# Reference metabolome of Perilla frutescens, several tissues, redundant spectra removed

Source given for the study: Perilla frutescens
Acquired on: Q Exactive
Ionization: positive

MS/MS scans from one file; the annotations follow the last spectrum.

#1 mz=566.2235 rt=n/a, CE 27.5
(79.055, 5) <C6H7+>
(81.034, 16) <C5H5O+>
(91.055, 16) <C7H7+>
(93.070, 10) <C7H9+>
(97.029, 6) <C5H5O2+>
(107.086, 8) <C8H11+>
(117.070, 100) <C9H9+>
(119.086, 8) <C9H11+>
(121.065, 6) <C8H9O+>
(131.086, 10) <C10H11+>
(135.081, 16) <C9H11O+>
(147.044, 14) <C9H7O2+>
(149.096, 11) <C10H13O+>
(159.081, 8) <C11H11O+>
(163.075, 25) <C10H11O2+>
(177.091, 24) <C11H13O2+>
(195.102, 25) <C11H15O3+>
(205.086, 12) <C12H13O3+>
(223.097, 25) <C12H15O4+>
(241.107, 55) <C12H17O5+>
(367.139, 9) <C18H23O8+>
(385.150, 6) <C18H25O9+>
#2 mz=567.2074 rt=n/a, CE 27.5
(69.034, 7) <C4H5O+>
(85.029, 8) <C4H5O2+>
(107.050, 7) <C7H7O+>
(129.070, 4) <C10H9+>
(137.060, 35) <C8H9O2+>
(145.065, 4) <C10H9O+>
(151.039, 7) <C8H7O3+>
(157.065, 5) <C11H9O+>
(161.060, 5) <C10H9O2+>
(167.071, 16) <C9H11O3+>
(172.052, 11) <C11H8O2+•>
(175.076, 4) <C11H11O2+>
(181.050, 31) <C9H9O4+>
(187.076, 5) <C12H11O2+>
(200.047, 5)
(203.070, 6) <C12H11O3+>
(218.057, 10) <C12H10O4+•>
(233.081, 100) <C13H13O4+>
(263.092, 28) <C14H15O5+>
(357.134, 5) <C20H21O6+>
(369.134, 5) <C21H21O6+>
(387.144, 63) <C21H23O7+>
#3 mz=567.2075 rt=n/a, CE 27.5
(69.034, 5) <C4H5O+>
(85.029, 11) <C4H5O2+>
(107.050, 6) <C7H7O+>
(129.070, 5) <C10H9+>
(137.060, 34) <C8H9O2+>
(145.065, 5) <C10H9O+>
(151.039, 6) <C8H7O3+>
(161.060, 4) <C10H9O2+>
(167.071, 17) <C9H11O3+>
(172.052, 11) <C11H8O2+•>
(175.075, 5) <C11H11O2+>
(181.050, 28) <C9H9O4+>
(189.091, 5) <C12H13O2+>
(200.047, 7)
(203.070, 7) <C12H11O3+>
(218.058, 13) <C12H10O4+•>
(221.080, 5)
(233.081, 100) <C13H13O4+>
(263.092, 29) <C14H15O5+>
(357.134, 5) <C20H21O6+>
(369.134, 6) <C21H21O6+>
(387.144, 60) <C21H23O7+>
#4 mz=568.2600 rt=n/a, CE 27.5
(69.034, 9) <C4H5O+>
(70.066, 58)
(85.029, 28) <C4H5O2+>
(85.065, 46) <C5H9O+>
(107.086, 10) <C8H11+>
(119.086, 9) <C9H11+>
(127.039, 10) <C6H7O3+>
(130.065, 17)
(131.086, 28) <C10H11+>
(145.050, 11) <C6H9O4+>
(145.101, 10) <C11H13+>
(149.096, 27) <C10H13O+>
(157.076, 12)
(157.097, 9)
(163.112, 11) <C11H15O+>
(167.107, 14) <C10H15O2+>
(175.087, 15)
(191.107, 27) <C12H15O2+>
(209.117, 40) <C12H17O3+>
(227.128, 100) <C12H19O4+>
(302.190, 9) <C22H24N+>
(366.143, 12)
#5 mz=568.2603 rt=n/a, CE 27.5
(67.055, 7) <C5H7+>
(69.034, 8) <C4H5O+>
(71.050, 6) <C4H7O+>
(79.055, 6) <C6H7+>
(85.029, 43) <C4H5O2+>
(85.066, 40) <C5H9O+>
(93.071, 6) <C7H9+>
(97.029, 13) <C5H5O2+>
(105.070, 6) <C8H9+>
(107.086, 7) <C8H11+>
(119.086, 6) <C9H11+>
(121.102, 7) <C9H13+>
(127.039, 11) <C6H7O3+>
(131.086, 24) <C10H11+>
(145.050, 16) <C6H9O4+>
(145.101, 11) <C11H13+>
(149.096, 25) <C10H13O+>
(163.112, 8) <C11H15O+>
(167.107, 13) <C10H15O2+>
(191.107, 30) <C12H15O2+>
(209.117, 44) <C12H17O3+>
(227.128, 100) <C12H19O4+>
#6 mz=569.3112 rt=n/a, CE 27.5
(91.055, 47) <C7H7+>
(93.071, 44) <C7H9+>
(95.050, 54) <C6H7O+>
(105.070, 100) <C8H9+>
(107.086, 58) <C8H11+>
(115.076, 47) <C6H11O2+>
(119.086, 96) <C9H11+>
(131.086, 79) <C10H11+>
(133.101, 61) <C10H13+>
(143.086, 48) <C11H11+>
(145.101, 96) <C11H13+>
(147.117, 70) <C11H15+>
(157.101, 70) <C12H13+>
(159.117, 77) <C12H15+>
(173.133, 65) <C13H17+>
(185.133, 43) <C14H17+>
(187.148, 50) <C14H19+>
(197.133, 65) <C15H17+>
(199.149, 53) <C15H19+>
(203.143, 55) <C14H19O+>
(215.143, 62) <C15H19O+>
(569.313, 73) <C33H45O8+ precursor>
#7 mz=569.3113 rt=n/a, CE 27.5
(81.071, 48) <C6H9+>
(91.055, 33) <C7H7+>
(93.071, 38) <C7H9+>
(95.086, 50) <C7H11+>
(105.070, 83) <C8H9+>
(107.086, 49) <C8H11+>
(119.086, 87) <C9H11+>
(121.102, 33) <C9H13+>
(131.086, 57) <C10H11+>
(133.101, 50) <C10H13+>
(143.086, 39) <C11H11+>
(145.101, 84) <C11H13+>
(147.117, 44) <C11H15+>
(157.101, 58) <C12H13+>
(159.117, 60) <C12H15+>
(171.117, 41) <C13H15+>
(173.133, 62) <C13H17+>
(185.133, 41) <C14H17+>
(187.148, 49) <C14H19+>
(199.148, 34) <C15H19+>
(203.143, 33) <C14H19O+>
(205.159, 100) <C14H21O+>
#8 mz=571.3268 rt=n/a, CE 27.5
(81.071, 32) <C6H9+>
(93.070, 26) <C7H9+>
(95.086, 38) <C7H11+>
(105.070, 62) <C8H9+>
(107.086, 49) <C8H11+>
(119.086, 100) <C9H11+>
(121.102, 40) <C9H13+>
(131.086, 43) <C10H11+>
(133.101, 39) <C10H13+>
(143.085, 27) <C11H11+>
(145.101, 56) <C11H13+>
(147.117, 29) <C11H15+>
(157.101, 39) <C12H13+>
(159.117, 39) <C12H15+>
(173.133, 33) <C13H17+>
(175.148, 30) <C13H19+>
(185.133, 28) <C14H17+>
(187.148, 36) <C14H19+>
(199.148, 49) <C15H19+>
(201.164, 33) <C15H21+>
(203.143, 32) <C14H19O+>
(403.301, 37) <C29H39O+>
#9 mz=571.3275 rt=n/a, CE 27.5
(93.071, 22) <C7H9+>
(95.086, 27) <C7H11+>
(105.070, 36) <C8H9+>
(107.086, 43) <C8H11+>
(109.102, 19) <C8H13+>
(119.086, 46) <C9H11+>
(121.102, 37) <C9H13+>
(131.086, 26) <C10H11+>
(133.101, 35) <C10H13+>
(145.102, 32) <C11H13+>
(147.117, 20) <C11H15+>
(157.101, 20) <C12H13+>
(159.117, 27) <C12H15+>
(163.112, 56) <C11H15O+>
(173.133, 20) <C13H17+>
(175.149, 20) <C13H19+>
(177.164, 23) <C13H21+>
(185.133, 19) <C14H17+>
(187.148, 26) <C14H19+>
(189.164, 23) <C14H21+>
(197.133, 43) <C15H17+>
(205.159, 100) <C14H21O+>
#10 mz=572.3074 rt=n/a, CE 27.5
(69.034, 9) <C4H5O+>
(75.045, 9) <C3H7O2+>
(79.055, 23) <C6H7+>
(81.034, 9) <C5H5O+>
(81.071, 8) <C6H9+>
(85.066, 9) <C5H9O+>
(91.055, 20) <C7H7+>
(93.071, 100) <C7H9+>
(105.070, 12) <C8H9+>
(107.086, 20) <C8H11+>
(119.086, 15) <C9H11+>
(121.102, 96) <C9H13+>
(127.039, 8) <C6H7O3+>
(131.086, 13) <C10H11+>
(145.102, 8) <C11H13+>
(147.044, 24) <C9H7O2+>
(149.096, 29) <C10H13O+>
(167.107, 39) <C10H15O2+>
(191.106, 8) <C12H15O2+>
(209.118, 14) <C12H17O3+>
(227.128, 21) <C12H19O4+>
(311.149, 26) <C16H23O6+>
#11 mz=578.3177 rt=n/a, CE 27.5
(67.055, 77) <C5H7+>
(79.055, 57) <C6H7+>
(81.034, 19) <C5H5O+>
(81.071, 100) <C6H9+>
(85.029, 34) <C4H5O2+>
(91.055, 25) <C7H7+>
(93.071, 59) <C7H9+>
(95.086, 75) <C7H11+>
(105.071, 21) <C8H9+>
(107.086, 34) <C8H11+>
(109.102, 35) <C8H13+>
(119.086, 20) <C9H11+>
(121.102, 35) <C9H13+>
(123.117, 27) <C9H15+>
(127.039, 19) <C6H7O3+>
(133.102, 21) <C10H13+>
(135.117, 24) <C10H15+>
(137.133, 19) <C10H17+>
(149.133, 18) <C11H17+>
(217.195, 39) <C16H25+>
(277.217, 49) <C18H29O2+>
(295.227, 54) <C18H31O3+>
#12 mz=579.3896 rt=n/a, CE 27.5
(55.055, 28) <C4H7+>
(67.055, 89) <C5H7+>
(69.071, 24) <C5H9+>
(79.055, 64) <C6H7+>
(81.071, 100) <C6H9+>
(91.055, 40) <C7H7+>
(93.071, 69) <C7H9+>
(95.086, 64) <C7H11+>
(105.070, 40) <C8H9+>
(107.086, 43) <C8H11+>
(109.102, 35) <C8H13+>
(119.086, 27) <C9H11+>
(121.102, 42) <C9H13+>
(131.086, 32) <C10H11+>
(135.117, 27) <C10H15+>
(145.101, 26) <C11H13+>
(163.112, 23) <C11H15O+>
(283.154, 24) <C15H23O5+>
(301.164, 20) <C15H25O6+>
(335.258, 23)
(543.370, 20) <C33H51O6+>
(561.380, 20) <C33H53O7+>
#13 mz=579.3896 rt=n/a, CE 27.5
(55.055, 28) <C4H7+>
(67.055, 89) <C5H7+>
(69.071, 24) <C5H9+>
(79.055, 64) <C6H7+>
(81.071, 100) <C6H9+>
(91.055, 40) <C7H7+>
(93.071, 69) <C7H9+>
(95.086, 64) <C7H11+>
(105.070, 40) <C8H9+>
(107.086, 43) <C8H11+>
(109.102, 35) <C8H13+>
(119.086, 27) <C9H11+>
(121.102, 42) <C9H13+>
(131.086, 32) <C10H11+>
(135.117, 27) <C10H15+>
(145.101, 26) <C11H13+>
(163.112, 23) <C11H15O+>
(283.154, 24) <C15H23O5+>
(301.164, 20) <C15H25O6+>
(335.258, 23)
(543.370, 20) <C33H51O6+>
(561.380, 20) <C33H53O7+>
#14 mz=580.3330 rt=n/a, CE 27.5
(56.050, 6) <C3H6N+>
(60.045, 100) <C2H6NO+>
(67.055, 10) <C5H7+>
(69.034, 14) <C4H5O+>
(79.055, 5) <C6H7+>
(81.034, 12) <C5H5O+>
(81.071, 12) <C6H9+>
(85.029, 19) <C4H5O2+>
(87.008, 7) <C3H3O3+>
(91.055, 5) <C7H7+>
(93.071, 6) <C7H9+>
(95.086, 8) <C7H11+>
(97.029, 7) <C5H5O2+>
(109.029, 9) <C6H5O2+>
(127.039, 13) <C6H7O3+>
(278.247, 7)
(296.259, 10) <C18H34NO2+>
(314.269, 25) <C18H36NO3+>
(332.280, 73) <C18H38NO4+>
(536.343, 7) <C26H50NO10+>
(562.321, 5)
(580.333, 71) <C27H50NO12+ precursor>
#15 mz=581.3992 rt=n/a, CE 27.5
(67.055, 27) <C5H7+>
(79.055, 26) <C6H7+>
(81.071, 33) <C6H9+>
(91.055, 39) <C7H7+>
(93.070, 39) <C7H9+>
(95.086, 32) <C7H11+>
(105.070, 64) <C8H9+>
(107.086, 36) <C8H11+>
(119.086, 53) <C9H11+>
(121.101, 49) <C9H13+>
(131.086, 24) <C10H11+>
(133.101, 50) <C10H13+>
(143.086, 26) <C11H11+>
(145.101, 40) <C11H13+>
(157.101, 33) <C12H13+>
(159.117, 22) <C12H15+>
(165.091, 20) <C10H13O2+>
(167.107, 34) <C10H15O2+>
(171.117, 19) <C13H15+>
(173.132, 19) <C13H17+>
(221.154, 41) <C14H21O2+>
(581.399, 100) <C40H53O3+ precursor>
#16 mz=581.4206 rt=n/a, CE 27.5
(55.055, 13) <C4H7+>
(67.055, 24) <C5H7+>
(69.071, 13) <C5H9+>
(79.055, 21) <C6H7+>
(81.071, 24) <C6H9+>
(91.055, 18) <C7H7+>
(93.070, 19) <C7H9+>
(95.086, 21) <C7H11+>
(105.070, 17) <C8H9+>
(107.086, 16) <C8H11+>
(119.086, 17) <C9H11+>
(131.086, 15) <C10H11+>
(133.101, 16) <C10H13+>
(143.086, 16) <C11H11+>
(145.101, 16) <C11H13+>
(157.101, 17) <C12H13+>
(159.117, 12) <C12H15+>
(169.101, 16) <C13H13+>
(183.117, 16) <C14H15+>
(489.374, 16) <C34H49O2+>
(563.409, 13)
(581.420, 100) <C37H57O5+ precursor>
#17 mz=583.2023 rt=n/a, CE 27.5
(85.029, 10)
(91.055, 100) <C7H7+ benzyl/tropylium>
(105.070, 96) <C8H9+ (*CCc1ccccc1)>
(115.055, 13) <C9H7+>
(163.039, 13) <C9H7O3+>
(205.050, 9) <C11H9O4+>
(217.050, 11) <C12H9O4+>
(313.107, 12) <C18H17O5+>
(325.106, 19)
(337.107, 24)
(349.107, 20)
(361.106, 12)
(367.117, 21)
(379.117, 27)
(391.118, 27)
(397.132, 10)
(403.117, 21)
(415.140, 30) <C22H23O8+>
(433.130, 22) <C25H21O7+>
(445.131, 10)
(463.138, 12)
(481.149, 17) <C26H25O9+>
#18 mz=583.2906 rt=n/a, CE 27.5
(93.070, 20) <C7H9+>
(105.070, 100) <C8H9+>
(107.086, 28) <C8H11+>
(119.086, 47) <C9H11+>
(121.065, 36) <C8H9O+>
(131.086, 77) <C10H11+>
(143.086, 31) <C11H11+>
(145.101, 68) <C11H13+>
(147.117, 31) <C11H15+>
(157.101, 44) <C12H13+>
(159.117, 41) <C12H15+>
(171.117, 27) <C13H15+>
(173.133, 83) <C13H17+>
(183.117, 36) <C14H15+>
(185.133, 37) <C14H17+>
(191.143, 53) <C13H19O+>
(197.133, 31) <C15H17+>
(199.148, 44) <C15H19+>
(433.274, 21) <C29H37O3+>
(451.285, 23) <C29H39O4+>
(565.280, 38) <C33H41O8+>
(583.290, 31) <C33H43O9+ precursor>
#19 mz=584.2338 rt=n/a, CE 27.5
(55.019, 3) <C3H3O+>
(85.029, 2) <C4H5O2+>
(99.045, 3)
(103.055, 34) <C8H7+>
(131.049, 100) <C9H7O+>
(137.060, 5) <C8H9O2+>
(161.060, 2) <C10H9O2+>
(163.076, 53) <C10H11O2+>
(167.071, 4) <C9H11O3+>
(189.055, 2)
(221.081, 3) <C12H13O4+>
(233.081, 19) <C13H13O4+>
(251.091, 5) <C13H15O5+>
(263.092, 7) <C14H15O5+>
#20 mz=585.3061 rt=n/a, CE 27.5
(91.055, 20) <C7H7+>
(93.070, 20) <C7H9+>
(105.070, 44) <C8H9+>
(107.086, 28) <C8H11+>
(119.086, 44) <C9H11+>
(131.086, 66) <C10H11+>
(133.101, 24) <C10H13+>
(143.086, 25) <C11H11+>
(145.101, 51) <C11H13+>
(157.101, 35) <C12H13+>
(159.117, 41) <C12H15+>
(171.117, 29) <C13H15+>
(173.133, 100) <C13H17+>
(175.148, 32) <C13H19+>
(183.117, 21) <C14H15+>
(185.133, 25) <C14H17+>
(187.148, 21) <C14H19+>
(191.143, 40) <C13H19O+>
(197.133, 27) <C15H17+>
(199.148, 33) <C15H19+>
(201.127, 24) <C14H17O+>
(215.143, 20) <C15H19O+>
#21 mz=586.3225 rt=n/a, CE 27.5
(69.071, 29) <C5H9+>
(79.055, 33) <C6H7+>
(81.034, 34) <C5H5O+>
(81.071, 63) <C6H9+>
(85.029, 74) <C4H5O2+>
(87.008, 30) <C3H3O3+>
(91.055, 53) <C7H7+>
(93.071, 45) <C7H9+>
(95.086, 52) <C7H11+>
(105.070, 83) <C8H9+>
(107.086, 43) <C8H11+>
(109.102, 40) <C8H13+>
(117.070, 31) <C9H9+>
(119.086, 52) <C9H11+>
(127.039, 38) <C6H7O3+>
(131.086, 34) <C10H11+>
(133.101, 63) <C10H13+>
(145.102, 39) <C11H13+>
(159.117, 30) <C12H15+>
(215.180, 76) <C16H23+>
(267.211, 52) <C20H27+>
(285.222, 100) <C20H29O+>
#22 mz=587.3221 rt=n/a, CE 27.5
(81.071, 48) <C6H9+>
(91.055, 41) <C7H7+>
(93.071, 51) <C7H9+>
(95.086, 52) <C7H11+>
(105.070, 87) <C8H9+>
(107.086, 64) <C8H11+>
(119.086, 100) <C9H11+>
(131.086, 65) <C10H11+>
(133.102, 59) <C10H13+>
(143.086, 41) <C11H11+>
(145.101, 72) <C11H13+>
(147.117, 60) <C11H15+>
(157.101, 45) <C12H13+>
(159.117, 60) <C12H15+>
(171.117, 36) <C13H15+>
(173.133, 65) <C13H17+>
(185.133, 37) <C14H17+>
(187.149, 47) <C14H19+>
(197.133, 64) <C15H17+>
(199.148, 39) <C15H19+>
(205.159, 39) <C14H21O+>
(221.154, 38) <C14H21O2+>
#23 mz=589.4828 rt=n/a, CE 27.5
(55.055, 17) <C4H7+>
(57.071, 42) <C4H9+>
(67.055, 37) <C5H7+>
(71.086, 25) <C5H11+>
(79.055, 30) <C6H7+>
(81.071, 42) <C6H9+>
(91.055, 50) <C7H7+>
(93.070, 36) <C7H9+>
(95.086, 40) <C7H11+>
(105.070, 50) <C8H9+>
(107.086, 21) <C8H11+>
(119.086, 42) <C9H11+>
(121.102, 18) <C9H13+>
(131.086, 22) <C10H11+>
(133.101, 30) <C10H13+>
(135.117, 18) <C10H15+>
(147.117, 41) <C11H15+>
(161.133, 37) <C12H17+>
(241.195, 35) <C18H25+>
(259.206, 93) <C18H27O+>
(313.274, 100) <C19H37O3+>
(333.242, 42) <C21H33O3+>
#24 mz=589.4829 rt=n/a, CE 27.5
(57.071, 51) <C4H9+>
(67.055, 62) <C5H7+>
(69.071, 29) <C5H9+>
(71.086, 30) <C5H11+>
(79.055, 46) <C6H7+>
(81.071, 71) <C6H9+>
(91.055, 49) <C7H7+>
(93.070, 50) <C7H9+>
(95.086, 62) <C7H11+>
(105.070, 67) <C8H9+>
(107.086, 31) <C8H11+>
(109.102, 31) <C8H13+>
(119.086, 59) <C9H11+>
(121.101, 28) <C9H13+>
(133.101, 48) <C10H13+>
(147.117, 58) <C11H15+>
(161.133, 39) <C12H17+>
(241.195, 40) <C18H25+>
(259.206, 100) <C18H27O+>
(313.273, 97)
(333.243, 56) <C21H33O3+>
(589.484, 38) <C37H65O5+ precursor>
#25 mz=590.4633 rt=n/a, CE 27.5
(57.034, 18) <C3H5O+>
(57.071, 47) <C4H9+>
(67.055, 23) <C5H7+>
(69.071, 15) <C5H9+>
(71.086, 31) <C5H11+>
(79.055, 20) <C6H7+>
(81.034, 65) <C5H5O+>
(81.071, 31) <C6H9+>
(83.086, 24) <C6H11+>
(85.102, 14) <C6H13+>
(91.055, 18) <C7H7+>
(93.070, 18) <C7H9+>
(95.050, 18) <C6H7O+>
(95.086, 29) <C7H11+>
(105.070, 19) <C8H9+>
(119.086, 16) <C9H11+>
(193.122, 22) <C12H17O2+>
(259.206, 14) <C18H27O+>
(267.159, 95) <C15H23O4+>
(313.274, 100) <C19H37O3+>
(314.277, 13)
(505.388, 76)

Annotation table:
1 (566.2235): Likely formula C27H32O12 ([M+NH4]+, ion C27H36NO12+). (p = 0.95)
2 (567.2074): The ion is C27H35O13+. (p = 1.00)
3 (567.2075): Likely formula C27H34O13 ([M+H]+, ion C27H35O13+).
Candidates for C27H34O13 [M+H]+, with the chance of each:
  Fraxiresinol 1-O-glucoside, COc1cc(C2OCC3(OC4OC(CO)C(O)C(O)C4O)C(c4cc(OC)c(O)c(OC)c4)OCC23)ccc1O: 0.19
  COc1cc(CC2C(=O)OCC2C(O)c2cc(OC)c(OC3OC(CO)C(O)C(O)C3O)c(OC)c2)ccc1O: 0.03
  none of these: 0.78
4 (568.2600): The ion is C24H42NO14+. Class: Fatty Acyls.
5 (568.2603): Likely formula C24H38O14 ([M+NH4]+, ion C24H42NO14+). Class: Fatty Acyls.
6 (569.3112): The ion is C33H45O8+. (p = 0.96)
7 (569.3113): The ion is C33H45O8+. (p = 0.96)
8 (571.3268): The ion is C33H47O8+. (p = 0.97)
9 (571.3275): The ion is C33H47O8+. (p = 0.97)
10 (572.3074): Likely formula C28H42O11 ([M+NH4]+, ion C28H46NO11+). (p = 0.97)
11 (578.3177): Likely formula C27H44O12 ([M+NH4]+, ion C27H48NO12+). (p = 0.97)
12 (579.3896): The ion is C33H55O8+.
13 (579.3896): The ion is C33H55O8+. (p = 0.97)
14 (580.3330): Likely formula C27H49NO12 ([M+H]+, ion C27H50NO12+). (p = 0.98)
15 (581.3992): Likely formula C40H52O3 ([M+H]+, ion C40H53O3+). (p = 0.76)
16 (581.4206): The ion is C37H57O5+.
17 (583.2023): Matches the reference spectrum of 1-[2,4,6-Trihydroxy-3,5-bis(beta-D-glucopyranosyl)phenyl]-3-phenyl-1-propanone. Formula C27H34O14, ion [M+H]+, structure O=C(CCc1ccccc1)c1c(O)c(C2OC(CO)C(O)C(O)C2O)c(O)c(C2OC(CO)C(O)C(O)C2O)c1O.
18 (583.2906): The ion is C33H43O9+.
19 (584.2338): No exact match. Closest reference: 8-Hydroxypinoresinol 4'-glucoside, COc1cc(C2OCC3C(c4ccc(OC5OC(CO)C(O)C(O)C5O)c(OC)c4)OCC23O)ccc1O ([M+NH4]+ 554.2232), shifted by +30.0106 (+CH2O). Formula C27H34O13, [M+NH4]+. The link is tentative.
20 (585.3061): Tentative composition C33H45O9+.
21 (586.3225): Likely formula C29H44O11 ([M+NH4]+, ion C29H48NO11+).
22 (587.3221): Tentative composition C33H47O9+. (p = 0.76)
23 (589.4828): Likely formula C37H64O5 ([M+H]+, ion C37H65O5+). Class: Glycerolipids.
24 (589.4829): Likely formula C37H64O5 ([M+H]+, ion C37H65O5+). Class: Glycerolipids.
25 (590.4633): Likely formula C32H60O8 ([M+NH4]+, ion C32H64NO8+). (p = 0.93)
